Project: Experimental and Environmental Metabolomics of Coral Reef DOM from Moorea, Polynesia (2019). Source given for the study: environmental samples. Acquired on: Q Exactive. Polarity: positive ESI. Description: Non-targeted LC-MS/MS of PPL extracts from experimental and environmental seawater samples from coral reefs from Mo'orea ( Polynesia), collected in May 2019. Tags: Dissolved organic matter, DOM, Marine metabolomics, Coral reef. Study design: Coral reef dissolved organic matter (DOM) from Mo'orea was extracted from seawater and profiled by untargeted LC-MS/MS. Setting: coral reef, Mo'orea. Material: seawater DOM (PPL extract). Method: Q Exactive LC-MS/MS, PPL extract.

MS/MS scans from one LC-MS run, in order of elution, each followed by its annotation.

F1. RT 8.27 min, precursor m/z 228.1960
* (81.070 0.416) (C6H9+ (loss of C7H17NO2))
* (83.086 0.356) (C6H11+ (loss of C7H15NO2))
* (95.086 1.000) (C7H11+ (loss of C6H15NO2))
* (97.101 0.271) (C7H13+ (loss of C6H13NO2))
* (109.101 0.657) (C8H13+ (loss of C5H13NO2))
* (119.086 0.187) (C9H11+ (loss of C4H15NO2))
* (133.101 0.226)
* (175.148 0.728) (C13H19+ (loss of 2 H2O + NH3))
* (193.159 0.317) (C13H21O+ (loss of H2O + NH3))
* (228.196 0.134) (C13H26NO2+ precursor)
What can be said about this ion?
The ion is C13H26NO2+. Class: Fatty Acyls. (p = 1.00)

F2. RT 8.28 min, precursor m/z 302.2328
* (85.065 0.286) (C5H9O+)
* (107.086 0.206) (C8H11+ (loss of C8H21NO4))
* (113.060 0.183) (C6H9O2+ (loss of C10H23NO2))
* (159.117 0.181) (C12H15+ (loss of C4H17NO4))
* (191.143 0.133) (C13H19O+ (loss of C3H13NO3))
* (199.148 0.277) (C15H19+ (loss of CH13NO4))
* (209.154 0.520) (C13H21O2+ (loss of C3H11NO2))
* (217.159 0.406) (C15H21O+ (loss of CH11NO3))
* (235.169 0.658) (C15H23O2+ (loss of CH9NO2))
* (253.180 1.000) (C15H25O3+ (loss of CH7NO))
What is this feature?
The ion is C16H32NO4+. (p = 0.99)

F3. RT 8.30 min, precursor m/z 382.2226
* (99.044 0.191) (C5H7O2+)
* (145.101 0.110) (C11H13+)
* (149.096 0.348)
* (159.117 0.102) (C12H15+)
* (165.091 0.120) (C10H13O2+)
* (205.122 0.204) (C13H17O2+ (loss of C7H15NO4))
* (311.165 0.135) (C20H23O3+ (loss of H9NO3))
* (329.175 0.364) (C20H25O4+ (loss of 2 H2O + NH3))
* (347.186 1.000) (C20H27O5+ (loss of H2O + NH3))
* (365.196 0.833) (C20H29O6+ (loss of NH3))
Which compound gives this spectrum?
Ion C20H32NO6+, likely [M+NH4]+ of C20H28O6; structure open. (p = 0.99)

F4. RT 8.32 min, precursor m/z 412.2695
* (85.065 0.604) (C5H9O+)
* (99.044 0.667) (C5H7O2+)
* (107.086 0.279) (C8H11+)
* (109.065 0.412) (C7H9O+)
* (123.080 0.307)
* (127.075 0.238) (C7H11O2+)
* (149.096 0.274)
* (167.107 1.000) (C10H15O2+)
* (231.138 0.277)
* (249.148 0.243) (C15H21O3+ (loss of C7H17NO3))
Annotation?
Ion C22H38NO6+, likely [M+NH4]+ of C22H34O6; structure open. (p = 0.96)

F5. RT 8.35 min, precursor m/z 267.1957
* (133.101 0.360)
* (147.117 0.344) (C11H15+ (loss of C5H12O3))
* (163.148 0.304) (C12H19+ (loss of C4H8O3))
* (177.073 0.426)
* (189.164 0.394) (C14H21+ (loss of C2H6O3))
* (200.156 0.473) (C15H20+•)
* (203.179 0.315) (C15H23+ (loss of CH2O2 + H2O))
* (231.174 0.461) (C16H23O+ (loss of 2 H2O))
* (249.129 0.409)
* (249.185 1.000) (C16H25O2+ (loss of H2O))
Best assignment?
The ion is C16H27O3+. (p = 1.00)

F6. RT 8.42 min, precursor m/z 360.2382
* (111.081 0.160) (C7H11O+)
* (153.091 1.000) (C9H13O2+)
* (171.102 0.452) (C9H15O3+ (loss of C9H19NO3))
Best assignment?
Ion formula probably C18H34NO6+. (p = 0.86)

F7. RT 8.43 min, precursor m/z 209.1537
* (95.086 0.797) (C7H11+ (loss of C6H10O2))
* (105.070 0.412) (C8H9+ (loss of C5H12O2))
* (107.086 1.000) (C8H11+ (loss of C5H10O2))
* (109.065 0.487) (C7H9O+ (loss of C6H12O))
* (123.081 0.439)
* (133.101 0.885)
* (151.112 0.398) (C10H15O+ (loss of C3H6O))
* (173.133 0.790) (C13H17+ (loss of 2 H2O))
* (191.143 0.546) (C13H19O+ (loss of H2O))
* (209.153 0.517) (C13H21O2+ precursor)
What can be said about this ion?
The ion is C13H21O2+. (p = 1.00)

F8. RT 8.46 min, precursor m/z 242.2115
* (95.049 0.050) (C6H7O+ (loss of C8H21NO))
* (97.065 0.036)
* (113.060 0.115) (C6H9O2+ (loss of C8H19N))
* (128.143 0.094) (C8H18N+ (loss of C6H10O2))
* (130.159 0.114) (C8H20N+ (loss of C6H8O2))
* (168.138 0.054) (C10H18NO+ (loss of C4H10O))
* (196.206 0.124) (C13H26N+ (loss of CH2O2))
* (224.201 1.000) (C14H26NO+ (loss of H2O))
* (242.212 0.567) (C14H28NO2+ precursor)
Which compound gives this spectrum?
Ion C14H28NO2+, likely [M+H]+ of C14H27NO2; structure open. (p = 0.99)

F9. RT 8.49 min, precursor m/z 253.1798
* (85.065 1.000) (C5H9O+ (loss of C10H16O2))
* (95.086 0.456) (C7H11+ (loss of C8H14O3))
* (107.086 0.888) (C8H11+ (loss of C7H14O3))
* (113.060 0.401) (C6H9O2+ (loss of C9H16O))
* (119.086 0.393) (C9H11+ (loss of C6H14O3))
* (159.117 0.647) (C12H15+ (loss of C3H10O3))
* (199.148 0.539) (C15H19+ (loss of 3 H2O))
* (209.154 0.419) (C13H21O2+ (loss of C2H4O))
* (217.159 0.557) (C15H21O+ (loss of 2 H2O))
* (235.169 0.554) (C15H23O2+ (loss of H2O))
Annotation?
Ion C15H25O3+, likely [M+H]+ of C15H24O3; structure open. (p = 0.89)

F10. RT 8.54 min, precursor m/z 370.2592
* (93.070 0.621) (C7H9+)
* (97.065 0.631) (C6H9O+)
* (99.044 0.513) (C5H7O2+)
* (107.086 0.567) (C8H11+)
* (109.065 0.521) (C7H9O+)
* (139.076 0.873) (C8H11O2+)
* (140.107 0.965)
* (149.096 0.578)
* (182.154 1.000) (C11H20NO+ (loss of C9H16O4))
* (335.222 0.763) (C20H31O4+ (loss of H2O + NH3))
Identity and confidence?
The ion is C20H36NO5+. (p = 1.00)

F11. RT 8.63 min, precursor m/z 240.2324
* (81.070 0.108) (C6H9+ (loss of C9H21NO))
* (93.070 0.048) (C7H9+ (loss of C8H21NO))
* (95.086 0.199) (C7H11+ (loss of C8H19NO))
* (109.101 0.091) (C8H13+ (loss of C7H17NO))
* (121.101 0.087)
* (164.079 0.053)
* (187.149 0.054)
* (222.157 0.054)
* (223.170 0.067)
* (240.232 1.000) (C15H30NO+ precursor)
Annotation?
The ion is C15H30NO+. (p = 0.99)

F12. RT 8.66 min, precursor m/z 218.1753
* (100.076 0.113) (C5H10NO+ (loss of C6H14O2))
* (118.086 0.103) (C5H12NO2+ (loss of C6H12O))
* (156.138 1.000) (C9H18NO+ (loss of C2H6O2))
* (174.149 0.334) (C9H20NO2+ (loss of C2H4O))
* (183.102 0.020)
* (200.165 0.039)
* (218.175 0.108) (C11H24NO3+ precursor)
What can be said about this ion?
The ion is C11H24NO3+. (p = 1.00)

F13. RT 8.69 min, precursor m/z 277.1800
* (99.044 0.329) (C5H7O2+ (loss of C12H18O))
* (107.086 0.411) (C8H11+ (loss of C9H14O3))
* (109.065 0.376) (C7H9O+ (loss of C10H16O2))
* (149.096 0.584)
* (159.117 0.368) (C12H15+ (loss of C5H10O3))
* (173.133 0.378) (C13H17+ (loss of C4H8O3))
* (191.143 0.376) (C13H19O+ (loss of C4H6O2))
* (201.128 0.540) (C14H17O+ (loss of C3H8O2))
* (259.169 0.590) (C17H23O2+ (loss of H2O))
* (277.180 1.000) (C17H25O3+ precursor)
What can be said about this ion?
The ion is C17H25O3+. (p = 1.00)

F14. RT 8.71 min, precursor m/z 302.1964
* (85.065 0.189) (C5H9O+)
* (97.101 0.452) (C7H13+)
* (101.060 0.509) (C5H9O2+)
* (127.076 0.198) (C7H11O2+ (loss of C8H17NO3))
* (129.055 0.418) (C6H9O3+ (loss of C9H19NO2))
* (207.138 0.537) (C13H19O2+ (loss of C2H9NO3))
* (225.149 1.000) (C13H21O3+ (loss of C2H7NO2))
* (235.170 0.240)
* (253.180 0.310)
* (285.170 0.220) (C15H25O5+ (loss of NH3))
What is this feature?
The ion is C15H28NO5+. (p = 1.00)

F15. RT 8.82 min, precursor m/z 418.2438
* (95.086 0.166) (C7H11+)
* (99.044 0.212) (C5H7O2+)
* (101.060 0.224) (C5H9O2+)
* (111.044 0.457) (C6H7O2+)
* (129.055 0.506) (C6H9O3+)
* (147.065 0.345) (C6H11O4+)
* (183.102 0.344) (C10H15O3+)
* (201.112 1.000) (C10H17O4+)
* (211.133 0.175) (C12H19O3+)
* (401.218 0.337) (C20H33O8+ (loss of NH3))
Which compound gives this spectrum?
The ion is C20H36NO8+. (p = 1.00)

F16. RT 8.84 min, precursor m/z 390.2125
* (83.049 0.044) (C5H7O+)
* (101.060 0.063) (C5H9O2+)
* (111.044 0.171) (C6H7O2+)
* (129.055 0.122) (C6H9O3+)
* (155.070 0.385) (C8H11O3+)
* (173.081 1.000) (C8H13O4+)
* (183.102 0.045) (C10H15O3+)
* (227.128 0.065) (C12H19O4+ (loss of C6H13NO4))
* (245.139 0.061) (C12H21O5+ (loss of C6H11NO3))
* (373.186 0.855) (C18H29O8+ (loss of NH3))
Identity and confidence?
Ion C18H32NO8+, likely [M+NH4]+ of C18H28O8; structure open. Class: Carboxylic acids and derivatives. (p = 1.00).
Possible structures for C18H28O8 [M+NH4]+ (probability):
  0.11 O=C1CCCCC(=O)OCCOC(=O)CCCCC(=O)OCCCCO1 (in silico)
  0.89 other

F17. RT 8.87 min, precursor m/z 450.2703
* (101.060 0.184) (C5H9O2+)
* (111.044 0.531) (C6H7O2+)
* (115.075 0.244) (C6H11O2+)
* (129.055 0.476) (C6H9O3+)
* (143.070 0.576) (C7H11O3+)
* (147.065 0.209) (C6H11O4+)
* (161.081 0.724) (C7H13O4+)
* (183.102 0.214) (C10H15O3+)
* (201.112 0.397) (C10H17O4+)
* (215.128 1.000) (C11H19O4+)
Identity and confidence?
Ion C21H40NO9+, likely [M+NH4]+ of C21H36O9; structure open. (p = 0.95)

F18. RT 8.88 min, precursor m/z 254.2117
* (81.070 0.180) (C6H9+ (loss of C9H19NO2))
* (83.086 0.136) (C6H11+ (loss of C9H17NO2))
* (95.086 0.298) (C7H11+ (loss of C8H17NO2))
* (109.101 0.251) (C8H13+ (loss of C7H15NO2))
* (121.101 0.173)
* (135.117 0.182) (C10H15+ (loss of C5H13NO2))
* (152.144 0.178) (C10H18N+ (loss of C5H10O2))
* (191.180 0.146) (C14H23+ (loss of CH5NO2))
* (208.206 0.420) (C14H26N+ (loss of CH2O2))
* (254.212 1.000) (C15H28NO2+ precursor)
What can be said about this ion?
The ion is C15H28NO2+. (p = 0.99)

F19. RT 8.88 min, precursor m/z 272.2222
* (81.070 0.070) (C6H9+ (loss of C9H21NO3))
* (95.086 0.123) (C7H11+ (loss of C8H19NO3))
* (109.101 0.101) (C8H13+ (loss of C7H17NO3))
* (121.101 0.073)
* (135.117 0.081) (C10H15+ (loss of C5H15NO3))
* (152.143 0.072) (C10H18N+ (loss of C5H12O3))
* (191.179 0.085) (C14H23+ (loss of CH7NO3))
* (208.206 0.218) (C14H26N+ (loss of CH2O2 + H2O))
* (236.201 0.092) (C15H26NO+ (loss of 2 H2O))
* (254.212 1.000) (C15H28NO2+ (loss of H2O))
Identity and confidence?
Ion C15H30NO3+, likely [M+H]+ of C15H29NO3; structure open. (p = 0.98).
Possible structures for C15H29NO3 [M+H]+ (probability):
  0.16 15-amino-15-oxopentadecanoic acid, NC(=O)CCCCCCCCCCCCCC(=O)O (in silico)
  0.84 other

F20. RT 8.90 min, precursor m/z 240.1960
* (100.112 0.026)
* (111.044 0.707) (C6H7O2+ (loss of C8H19N))
* (127.075 0.023)
* (128.079 0.023)
* (128.143 0.104) (C8H18N+ (loss of C6H8O2))
* (130.159 1.000) (C8H20N+ (loss of C6H6O2))
* (222.156 0.026)
* (240.196 0.091) (C14H26NO2+ precursor)
Annotation?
Ion C14H26NO2+, likely [M+H]+ of C14H25NO2; structure open. (p = 0.91).
Possible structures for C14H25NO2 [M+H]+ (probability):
  0.45 [5-[(octylamino)methyl]furan-2-yl]methanol, CCCCCCCCNCc1ccc(CO)o1
  0.24 [5-[(dibutylamino)methyl]furan-2-yl]methanol, CCCCN(CCCC)Cc1ccc(CO)o1
  0.04 [5-[[bis(2-methylpropyl)amino]methyl]furan-2-yl]methanol, CC(C)CN(Cc1ccc(CO)o1)CC(C)C
  0.27 other

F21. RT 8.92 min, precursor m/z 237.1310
* (149.042 0.478) (C9H9S+ (loss of C5H12O))
* (150.050 0.115) (C9H10S+•)
* (163.058 0.392) (C10H11S+ (loss of C4H10O))
* (165.073 0.202) (C10H13S+ (loss of C4H8O))
* (177.073 0.816) (C11H13S+ (loss of C3H8O))
* (186.140 0.499) (C14H18+•)
* (190.081 0.160) (C12H14S+•)
* (191.089 0.580) (C12H15S+ (loss of C2H6O))
* (219.120 0.233) (C14H19S+ (loss of H2O))
* (237.131 1.000) (C14H21OS+ precursor)
Best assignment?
The ion is C14H21OS+. (p = 0.99)

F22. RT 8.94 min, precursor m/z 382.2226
* (99.044 0.178) (C5H7O2+)
* (101.060 0.109) (C5H9O2+)
* (149.096 0.110)
* (159.117 0.109) (C12H15+)
* (181.086 0.163) (C10H13O3+)
* (205.123 0.149) (C13H17O2+ (loss of C7H15NO4))
* (273.149 0.101) (C17H21O3+ (loss of C3H11NO3))
* (329.175 0.279) (C20H25O4+ (loss of 2 H2O + NH3))
* (347.186 1.000) (C20H27O5+ (loss of H2O + NH3))
* (365.196 0.717) (C20H29O6+ (loss of NH3))
Best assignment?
Ion C20H32NO6+, likely [M+NH4]+ of C20H28O6; structure open. (p = 0.99)

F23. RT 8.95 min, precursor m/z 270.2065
* (119.086 0.148) (C9H11+ (loss of C6H17NO3))
* (121.101 0.251)
* (133.101 0.196)
* (159.117 0.232) (C12H15+ (loss of C3H13NO3))
* (175.148 0.218) (C13H19+ (loss of C2H9NO3))
* (177.128 0.147) (C12H17O+ (loss of C3H11NO2))
* (199.148 0.227) (C15H19+ (loss of H9NO3))
* (217.159 1.000) (C15H21O+ (loss of 2 H2O + NH3))
* (235.169 0.868) (C15H23O2+ (loss of H2O + NH3))
* (253.180 0.250) (C15H25O3+ (loss of NH3))
Which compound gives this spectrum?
Ion C15H28NO3+, likely [M+NH4]+ of C15H24O3; structure open. (p = 1.00)

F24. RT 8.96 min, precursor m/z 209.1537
* (81.070 0.367) (C6H9+ (loss of C7H12O2))
* (95.086 0.773) (C7H11+ (loss of C6H10O2))
* (105.070 0.369) (C8H9+ (loss of C5H12O2))
* (107.086 1.000) (C8H11+ (loss of C5H10O2))
* (131.086 0.315) (C10H11+ (loss of C3H10O2))
* (133.101 0.840)
* (151.112 0.382) (C10H15O+ (loss of C3H6O))
* (173.133 0.614) (C13H17+ (loss of 2 H2O))
* (191.143 0.482) (C13H19O+ (loss of H2O))
* (209.153 0.381) (C13H21O2+ precursor)
Best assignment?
The ion is C13H21O2+. (p = 1.00)

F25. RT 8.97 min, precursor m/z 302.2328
* (85.065 0.363) (C5H9O+)
* (107.086 0.284) (C8H11+ (loss of C8H21NO4))
* (113.060 0.240) (C6H9O2+ (loss of C10H23NO2))
* (159.117 0.227) (C12H15+ (loss of C4H17NO4))
* (191.143 0.180) (C13H19O+ (loss of C3H13NO3))
* (199.148 0.344) (C15H19+ (loss of CH13NO4))
* (209.154 0.619) (C13H21O2+ (loss of C3H11NO2))
* (217.159 0.477) (C15H21O+ (loss of CH11NO3))
* (235.169 0.783) (C15H23O2+ (loss of CH9NO2))
* (253.180 1.000) (C15H25O3+ (loss of CH7NO))
What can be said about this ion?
The ion is C16H32NO4+. (p = 0.99)

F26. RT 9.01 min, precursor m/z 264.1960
* (105.070 0.045) (C8H9+ (loss of C8H17NO2))
* (145.101 0.063) (C11H13+ (loss of C5H13NO2))
* (187.112 0.032)
* (205.122 1.000) (C13H17O2+ (loss of C3H9N))
* (223.133 0.387)
* (247.169 0.021)
* (264.196 0.104) (C16H26NO2+ precursor)
Which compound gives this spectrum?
The ion is C16H26NO2+. (p = 0.96)

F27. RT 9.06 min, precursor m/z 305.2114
* (95.086 0.221) (C7H11+)
* (107.086 0.313) (C8H11+ (loss of C11H18O3))
* (122.081 0.722)
* (133.101 0.202)
* (159.117 0.224) (C12H15+ (loss of C7H14O3))
* (245.190 0.298) (C17H25O+ (loss of C2H4O2))
* (269.190 0.258) (C19H25O+ (loss of 2 H2O))
* (287.165 0.217)
* (287.201 1.000) (C19H27O2+ (loss of H2O))
* (305.211 0.243) (C19H29O3+ precursor)
Which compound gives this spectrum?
The ion is C19H29O3+. (p = 0.99)

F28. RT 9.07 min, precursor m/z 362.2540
* (93.070 0.063) (C7H9+)
* (95.049 0.061) (C6H7O+)
* (95.086 0.070) (C7H11+)
* (97.065 0.031)
* (119.086 0.037)
* (123.080 0.173)
* (137.096 0.050) (C9H13O+)
* (147.081 0.161) (C10H11O+)
* (165.091 0.641) (C10H13O2+ (loss of C8H23NO4))
* (183.102 1.000) (C10H15O3+ (loss of C8H21NO3))
Best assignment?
Ion C18H36NO6+, likely [M+NH4]+ of C18H32O6; structure open. (p = 0.99)

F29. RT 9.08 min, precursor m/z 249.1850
* (107.086 0.123) (C8H11+ (loss of C8H14O2))
* (133.101 0.166)
* (147.117 0.187) (C11H15+ (loss of C5H10O2))
* (161.133 0.127) (C12H17+ (loss of C4H8O2))
* (163.148 0.223) (C12H19+ (loss of C4H6O2))
* (177.164 0.113) (C13H21+ (loss of C3H4O2))
* (189.164 0.247) (C14H21+ (loss of C2H4O2))
* (203.180 0.230) (C15H23+ (loss of CH2O2))
* (221.190 0.173) (C15H25O+ (loss of CO))
* (249.185 1.000) (C16H25O2+ precursor)
Annotation?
The ion is C16H25O2+. (p = 1.00)

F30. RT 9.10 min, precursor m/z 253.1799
* (83.049 0.377) (C5H7O+ (loss of C10H18O2))
* (95.049 0.588) (C6H7O+ (loss of C9H18O2))
* (107.086 0.370) (C8H11+ (loss of C7H14O3))
* (109.065 0.329) (C7H9O+ (loss of C8H16O2))
* (127.075 0.726) (C7H11O2+ (loss of C8H14O))
* (149.096 1.000)
* (149.133 0.327) (C11H17+ (loss of C4H8O3))
* (197.064 0.581)
* (225.095 0.717)
* (235.170 0.786) (C15H23O2+ (loss of H2O))
Annotation?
Ion C15H25O3+, likely [M+H]+ of C15H24O3; structure open. (p = 0.85)

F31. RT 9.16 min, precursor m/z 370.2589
* (107.086 0.451) (C8H11+)
* (131.086 0.337) (C10H11+)
* (149.096 0.464)
* (167.107 0.540) (C10H15O2+)
* (173.133 0.394) (C13H17+ (loss of C7H19NO5))
* (195.102 0.380) (C11H15O3+ (loss of C9H21NO2))
* (209.154 0.435) (C13H21O2+ (loss of C7H15NO3))
* (317.211 0.907) (C20H29O3+ (loss of 2 H2O + NH3))
* (335.222 1.000) (C20H31O4+ (loss of H2O + NH3))
* (353.232 0.968) (C20H33O5+ (loss of NH3))
Annotation?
Ion C20H36NO5+, likely [M+NH4]+ of C20H32O5; structure open. (p = 0.99)

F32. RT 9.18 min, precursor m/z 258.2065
* (81.070 0.095) (C6H9+ (loss of C8H19NO3))
* (83.086 0.074) (C6H11+ (loss of C8H17NO3))
* (95.086 0.084) (C7H11+ (loss of C7H17NO3))
* (107.086 0.073) (C8H11+ (loss of C6H17NO3))
* (163.148 0.217) (C12H19+ (loss of C2H9NO3))
* (173.133 0.080) (C13H17+ (loss of CH11NO3))
* (180.175 0.224) (C12H22N+ (loss of C2H6O3))
* (181.159 0.105) (C12H21O+ (loss of C2H7NO2))
* (208.170 0.076) (C13H22NO+ (loss of CH6O2))
* (226.180 1.000) (C13H24NO2+ (loss of CH4O))
Annotation?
The ion is C14H28NO3+. Class: Fatty Acyls. (p = 1.00)

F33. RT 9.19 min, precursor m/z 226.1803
* (81.070 0.243) (C6H9+ (loss of C7H15NO2))
* (83.086 0.249) (C6H11+ (loss of C7H13NO2))
* (91.054 0.420) (C7H7+ (loss of C6H17NO2))
* (95.086 0.194) (C7H11+ (loss of C6H13NO2))
* (107.085 0.184) (C8H11+ (loss of C5H13NO2))
* (121.101 0.159)
* (161.970 0.178)
* (163.148 0.317) (C12H19+ (loss of CH5NO2))
* (180.175 0.723) (C12H22N+ (loss of CH2O2))
* (226.180 1.000) (C13H24NO2+ precursor)
What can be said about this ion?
The ion is C13H24NO2+. (p = 1.00)

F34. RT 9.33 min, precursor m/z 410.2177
* (93.070 0.054) (C7H9+)
* (95.049 0.097) (C6H7O+)
* (95.086 0.079) (C7H11+)
* (101.060 0.052) (C5H9O2+)
* (123.080 0.188)
* (137.096 0.065) (C9H13O+)
* (147.081 0.152) (C10H11O+)
* (149.060 0.189) (C9H9O2+)
* (165.091 0.633) (C10H13O2+)
* (183.102 1.000) (C10H15O3+)
Identity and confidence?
Ion C21H32NO7+, likely [M+NH4]+ of C21H28O7; structure open. (p = 0.98)

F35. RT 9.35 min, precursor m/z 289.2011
* (91.054 0.083) (C7H7+ (loss of C8H22O5))
* (95.086 0.081) (C7H11+ (loss of C8H18O5))
* (99.044 0.248) (C5H7O2+ (loss of C10H22O3))
* (103.039 0.111) (C4H7O3+ (loss of C11H22O2))
* (103.075 0.136) (C5H11O2+ (loss of C10H18O3))
* (109.101 0.340) (C8H13+ (loss of C7H16O5))
* (119.086 0.147) (C9H11+ (loss of C6H18O5))
* (137.096 0.129) (C9H13O+ (loss of C6H16O4))
* (199.133 1.000) (C11H19O3+ (loss of C4H10O2))
* (213.149 0.816) (C12H21O3+ (loss of C3H8O2))
Annotation?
Ion C15H29O5+, likely [M+H]+ of C15H28O5; structure open. (p = 0.94)

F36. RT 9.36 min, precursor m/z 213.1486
* (91.054 0.150) (C7H7+ (loss of C5H14O3))
* (93.070 0.163) (C7H9+ (loss of C5H12O3))
* (95.086 0.241) (C7H11+ (loss of C5H10O3))
* (99.044 1.000) (C5H7O2+ (loss of C7H14O))
* (103.039 0.209) (C4H7O3+ (loss of C8H14))
* (109.101 0.228) (C8H13+ (loss of C4H8O3))
* (119.086 0.272) (C9H11+ (loss of C3H10O3))
* (121.101 0.128)
* (181.122 0.137) (C11H17O2+ (loss of CH4O))
* (213.148 0.720) (C12H21O3+ precursor)
Identity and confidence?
The ion is C12H21O3+. (p = 1.00)

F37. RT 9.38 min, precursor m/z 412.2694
* (99.044 1.000) (C5H7O2+)
* (105.070 0.174) (C8H9+)
* (119.086 0.104) (C9H11+)
* (161.133 0.108) (C12H17+)
* (171.117 0.145) (C13H15+)
* (191.107 0.118) (C12H15O2+)
* (213.128 0.099) (C15H17O+ (loss of C7H21NO5))
* (231.138 0.304)
* (249.149 0.246) (C15H21O3+ (loss of C7H17NO3))
* (395.073 0.112)
Best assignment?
Ion C22H38NO6+, likely [M+NH4]+ of C22H34O6; structure open. (p = 0.91)

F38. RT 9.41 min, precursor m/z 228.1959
* (81.070 0.418) (C6H9+ (loss of C7H17NO2))
* (83.086 0.344) (C6H11+ (loss of C7H15NO2))
* (93.070 0.125) (C7H9+ (loss of C6H17NO2))
* (95.086 1.000) (C7H11+ (loss of C6H15NO2))
* (97.101 0.267) (C7H13+ (loss of C6H13NO2))
* (109.101 0.641) (C8H13+ (loss of C5H13NO2))
* (119.085 0.177) (C9H11+ (loss of C4H15NO2))
* (133.101 0.213)
* (175.148 0.661) (C13H19+ (loss of 2 H2O + NH3))
* (193.159 0.289) (C13H21O+ (loss of H2O + NH3))
Which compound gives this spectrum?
The ion is C13H26NO2+. Class: Fatty Acyls. (p = 1.00)
